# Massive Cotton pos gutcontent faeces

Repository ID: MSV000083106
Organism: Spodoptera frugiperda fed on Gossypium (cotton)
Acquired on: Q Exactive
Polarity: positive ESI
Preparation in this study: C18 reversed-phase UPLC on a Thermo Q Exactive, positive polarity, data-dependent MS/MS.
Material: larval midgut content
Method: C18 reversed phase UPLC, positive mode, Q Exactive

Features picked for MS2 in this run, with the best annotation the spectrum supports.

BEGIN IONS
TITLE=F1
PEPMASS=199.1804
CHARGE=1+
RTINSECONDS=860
59.0667 4
72.9062 4
74.0971 100 C4H12N+
83.0862 11 C6H11+
93.9911 4
100.0762 33 C5H10NO+ loss of C6H13N
115.9642 12
116.9622 9
117.1025 6 C5H13N2O+ loss of C6H10
126.0565 4
140.9086 4
199.1806 64 C11H23N2O+ precursor
END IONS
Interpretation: C11H23N2O+; most likely C11H22N2O as [M+H]+. No structure assigned. Class: Organic carbonic acids and derivatives.
Ranked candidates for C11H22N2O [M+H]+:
  3-cyclohexyl-1,1-diethylurea, CCN(CC)C(=O)NC1CCCCC1, p=0.20
  not listed, p=0.80

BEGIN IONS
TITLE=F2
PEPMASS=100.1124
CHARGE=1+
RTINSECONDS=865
55.0549 41 C4H7+ loss of C2H7N
57.0453 10
58.0657 7 C3H8N+ loss of C3H6
83.0245 14
83.0861 100 C6H11+ loss of NH3
100.1125 32 C6H14N+ precursor
END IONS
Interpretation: Ion formula C6H14N+; adduct and structure open. Class: Organonitrogen compounds.

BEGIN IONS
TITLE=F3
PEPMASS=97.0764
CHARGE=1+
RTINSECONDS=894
53.0513 4
56.0501 19 C3H6N+ loss of C2H3N
69.0453 6 C3H5N2+ loss of C2H4
70.0658 6 C4H8N+ loss of HCN
97.0765 100 C5H9N2+ precursor
END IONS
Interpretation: Ion formula C5H9N2+; adduct and structure open. Class: Azoles.

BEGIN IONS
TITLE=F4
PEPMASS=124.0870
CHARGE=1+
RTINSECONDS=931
56.0501 11 C3H6N+ loss of C3H4N2
59.0034 4
59.0351 4
62.0807 5
80.0501 5 C5H6N+ loss of CH4N2
81.0453 8 C4H5N2+ loss of C2H5N
83.0609 21 C4H7N2+ loss of C2H3N
97.0766 11 C5H9N2+ loss of HCN
103.9366 5
107.0608 23 C6H7N2+ loss of NH3
124.0871 100 C6H10N3+ precursor
END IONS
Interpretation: Ion formula C6H10N3+; adduct and structure open.

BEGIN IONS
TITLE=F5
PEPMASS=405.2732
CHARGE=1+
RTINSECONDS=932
72.9180 5
81.9387 6
83.0610 12 C4H7N2+
84.0448 33 C4H6NO+
85.9938 6
94.8952 6
101.0711 11 C4H9N2O+
113.9713 6
121.1016 7
129.0660 50 C5H9N2O2+
130.0501 100 C5H8NO3+
133.1013 11 C10H13+
147.0765 62 C5H11N2O3+
147.1165 8 C11H15+
161.1324 13 C12H17+
175.1475 8
184.0720 7
216.9183 14
241.1950 10
259.2059 30 C18H27O+
364.2015 10
388.2484 11 C23H34NO4+ loss of NH3
405.2719 21 C23H37N2O4+ precursor
END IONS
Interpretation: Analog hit: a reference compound | CCCCCCCCCCCC(=O)NC(CCC(N)=O)C(=O)O | [M+H]+ | delta +76.0313 | +C6H4. 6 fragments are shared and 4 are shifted. Formula C23H36N2O4, [M+H]+. Treat the relationship as a lead only.

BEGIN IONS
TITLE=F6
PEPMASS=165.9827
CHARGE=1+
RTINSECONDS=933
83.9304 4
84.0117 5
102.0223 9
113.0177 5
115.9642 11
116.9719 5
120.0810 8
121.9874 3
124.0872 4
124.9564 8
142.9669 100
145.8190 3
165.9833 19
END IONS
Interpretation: No confident match or formula.

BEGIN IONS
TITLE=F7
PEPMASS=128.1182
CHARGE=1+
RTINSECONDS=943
50.9850 3
58.0658 20 C3H8N+ loss of C3H6N2
65.0363 3
66.9617 3
70.0658 23 C4H8N+ loss of C2H6N2
78.9511 3
85.0764 9 C4H9N2+ loss of C2H5N
86.0606 23
92.9242 3
100.0873 12 C4H10N3+ loss of C2H4
111.0920 100 C6H11N2+ loss of NH3
128.1186 18 C6H14N3+ precursor
END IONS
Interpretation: Ion formula C6H14N3+; adduct and structure open.
Ranked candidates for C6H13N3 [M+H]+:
  3-(3-aminopropylamino)propanenitrile, N#CCCNCCCN, p=0.10
  (2-methyl-1,4,5,6-tetrahydropyrimidin-6-yl)methanamine, CC1=NCCC(CN)N1, p=0.06
  not listed, p=0.84

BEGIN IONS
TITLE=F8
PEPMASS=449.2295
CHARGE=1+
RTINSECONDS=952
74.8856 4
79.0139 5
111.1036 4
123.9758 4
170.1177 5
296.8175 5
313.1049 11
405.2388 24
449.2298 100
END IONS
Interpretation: Not annotated.

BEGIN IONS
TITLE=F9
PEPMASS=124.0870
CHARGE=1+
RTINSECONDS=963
54.0345 4 C3H4N+ loss of C3H6N2
56.0502 8 C3H6N+ loss of C3H4N2
66.9297 3
80.0502 7 C5H6N+ loss of CH4N2
81.0454 12 C4H5N2+ loss of C2H5N
83.0609 25 C4H7N2+ loss of C2H3N
88.9497 3
97.0765 10 C5H9N2+ loss of HCN
107.0608 19 C6H7N2+ loss of NH3
124.0872 100 C6H10N3+ precursor
END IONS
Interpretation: Ion formula C6H10N3+; adduct and structure open.

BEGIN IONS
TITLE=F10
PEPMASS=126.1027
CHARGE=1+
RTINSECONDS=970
55.0122 2
56.0501 1
59.0611 38 C2H7N2+ loss of C4H5N
68.0501 34 C4H6N+ loss of C2H6N2
70.0657 5 C4H8N+ loss of C2H4N2
75.0400 1
81.0453 2 C4H5N2+ loss of C2H7N
82.0657 2 C5H8N+ loss of CH4N2
83.0609 6 C4H7N2+ loss of C2H5N
83.0860 2
84.0562 2 C3H6N3+ loss of C3H6
85.0401 2
85.0767 11 C4H9N2+ loss of C2H3N
86.0843 2
96.0813 2
104.0773 1
104.9912 1
109.0765 14 C6H9N2+ loss of NH3
126.1028 100 C6H12N3+ precursor
END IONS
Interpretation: Ion formula C6H12N3+; adduct and structure open.

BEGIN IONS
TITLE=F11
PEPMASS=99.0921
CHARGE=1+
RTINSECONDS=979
56.0502 100 C3H6N+ loss of C2H5N
57.0454 33 C2H5N2+ loss of C3H6
58.0294 25
58.0488 6
58.0658 19 C3H8N+ loss of C2H3N
65.9404 6
71.0610 6 C3H7N2+ loss of C2H4
72.0451 31
80.9741 7
81.0453 29
82.0293 9
82.0657 75 C5H8N+ loss of NH3
97.0474 6
99.0921 96 C5H11N2+ precursor
END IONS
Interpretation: Ion formula C5H11N2+; adduct and structure open.

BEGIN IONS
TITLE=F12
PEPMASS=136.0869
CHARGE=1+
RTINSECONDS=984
67.0296 5 C3H3N2+ loss of C4H7N
68.0501 6 C4H6N+ loss of C3H4N2
77.1023 5
83.9288 6
95.0607 10 C5H7N2+ loss of C2H3N
96.0686 8
97.0470 6
109.0763 21 C6H9N2+ loss of HCN
136.0870 100 C7H10N3+ precursor
END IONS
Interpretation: Ion formula C7H10N3+; adduct and structure open.

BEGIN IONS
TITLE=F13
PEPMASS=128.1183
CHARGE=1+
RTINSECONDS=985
58.0658 15 C3H8N+ loss of C3H6N2
59.0611 3
70.0657 24 C4H8N+ loss of C2H6N2
83.0611 3
84.0564 5 C3H6N3+ loss of C3H8
85.0766 10 C4H9N2+ loss of C2H5N
86.0605 14
100.0873 9 C4H10N3+ loss of C2H4
111.0920 100 C6H11N2+ loss of NH3
128.1183 18 C6H14N3+ precursor
END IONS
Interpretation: Ion formula C6H14N3+; adduct and structure open.
Ranked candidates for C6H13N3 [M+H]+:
  (2-methyl-1,4,5,6-tetrahydropyrimidin-6-yl)methanamine, CC1=NCCC(CN)N1, p=0.12
  3-(3-aminopropylamino)propanenitrile, N#CCCNCCCN, p=0.06
  not listed, p=0.82

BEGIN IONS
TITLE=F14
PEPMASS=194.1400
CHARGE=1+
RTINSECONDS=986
72.0449 10
72.0813 6 C4H10N+
73.9073 5
78.9855 7
96.9955 8
110.0716 6 C5H8N3+ loss of C4H8N2
111.9684 7
112.0874 7 C5H10N3+ loss of C4H6N2
133.8745 5
135.0441 18
136.0869 9 C7H10N3+ loss of C2H6N2
151.0977 17 C7H11N4+ loss of C2H5N
153.1134 28 C7H13N4+ loss of C2H3N
165.2068 5
177.1133 16
194.1400 100 C9H16N5+ precursor
END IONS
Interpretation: Ion formula C9H16N5+; adduct and structure open.

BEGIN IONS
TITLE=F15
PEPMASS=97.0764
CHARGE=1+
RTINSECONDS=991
53.0393 1
53.0727 1
54.0345 1 C3H4N+ loss of C2H5N
55.0550 2 C4H7+ loss of CH2N2
56.0502 17 C3H6N+ loss of C2H3N
57.0581 1
67.0397 1
68.0501 2 C4H6N+ loss of CH3N
69.0454 2 C3H5N2+ loss of C2H4
70.0658 11 C4H8N+ loss of HCN
72.0822 1
77.9720 1
80.0500 5 C5H6N+ loss of NH3
82.0532 3
97.0765 100 C5H9N2+ precursor
END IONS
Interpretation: Ion formula C5H9N2+; adduct and structure open.

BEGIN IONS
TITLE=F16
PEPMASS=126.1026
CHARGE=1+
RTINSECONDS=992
55.0550 2 C4H7+ loss of C2H5N3
56.0502 2 C3H6N+ loss of C3H6N2
58.0658 2 C3H8N+ loss of C3H4N2
59.0611 34 C2H7N2+ loss of C4H5N
67.9376 2
68.0501 33 C4H6N+ loss of C2H6N2
69.0683 2
70.0656 6 C4H8N+ loss of C2H4N2
80.0070 2
81.0453 2 C4H5N2+ loss of C2H7N
82.0656 5 C5H8N+ loss of CH4N2
83.0609 6 C4H7N2+ loss of C2H5N
83.0860 4
84.0562 4 C3H6N3+ loss of C3H6
84.0814 3 C5H10N+ loss of CH2N2
85.0767 14 C4H9N2+ loss of C2H3N
86.0844 4
87.1154 2
96.0812 2
105.0093 2
108.8507 2
109.0402 2
109.0764 18 C6H9N2+ loss of NH3
126.1028 100 C6H12N3+ precursor
END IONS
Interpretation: Ion formula C6H12N3+; adduct and structure open.

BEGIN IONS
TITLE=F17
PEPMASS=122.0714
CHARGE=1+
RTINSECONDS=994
50.0275 2
51.0351 1
54.0345 3 C3H4N+ loss of C3H4N2
68.0501 4 C4H6N+ loss of C2H2N2
70.0132 3
79.0185 4
81.0453 11 C4H5N2+ loss of C2H3N
82.0531 5
95.0608 6 C5H7N2+ loss of HCN
102.0314 1
105.0450 2 C6H5N2+ loss of NH3
122.0715 100 C6H8N3+ precursor
END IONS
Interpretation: Ion formula C6H8N3+; adduct and structure open.

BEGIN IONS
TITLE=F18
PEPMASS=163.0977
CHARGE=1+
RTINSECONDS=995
54.0345 10 C3H4N+
57.0706 4 C4H9+
58.8916 4
62.0239 4
68.0502 6 C4H6N+ loss of C4H5N3
75.8880 4
79.0295 4 C4H3N2+ loss of C4H8N2
81.0453 9 C4H5N2+ loss of C4H6N2
89.0601 6
94.0429 4
95.0609 15 C5H7N2+ loss of C3H4N2
97.0765 4 C5H9N2+ loss of C3H2N2
97.9188 3
100.0792 4
107.0858 8
114.9309 4
120.0557 5 C6H6N3+ loss of C2H5N
121.0765 5 C7H9N2+ loss of CH2N2
122.0716 48 C6H8N3+ loss of C2H3N
123.0793 11 C6H9N3+•
136.0869 16 C7H10N3+ loss of HCN
145.0791 6
146.0713 7 C8H8N3+ loss of NH3
163.0980 100 C8H11N4+ precursor
END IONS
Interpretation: Ion formula C8H11N4+; adduct and structure open.
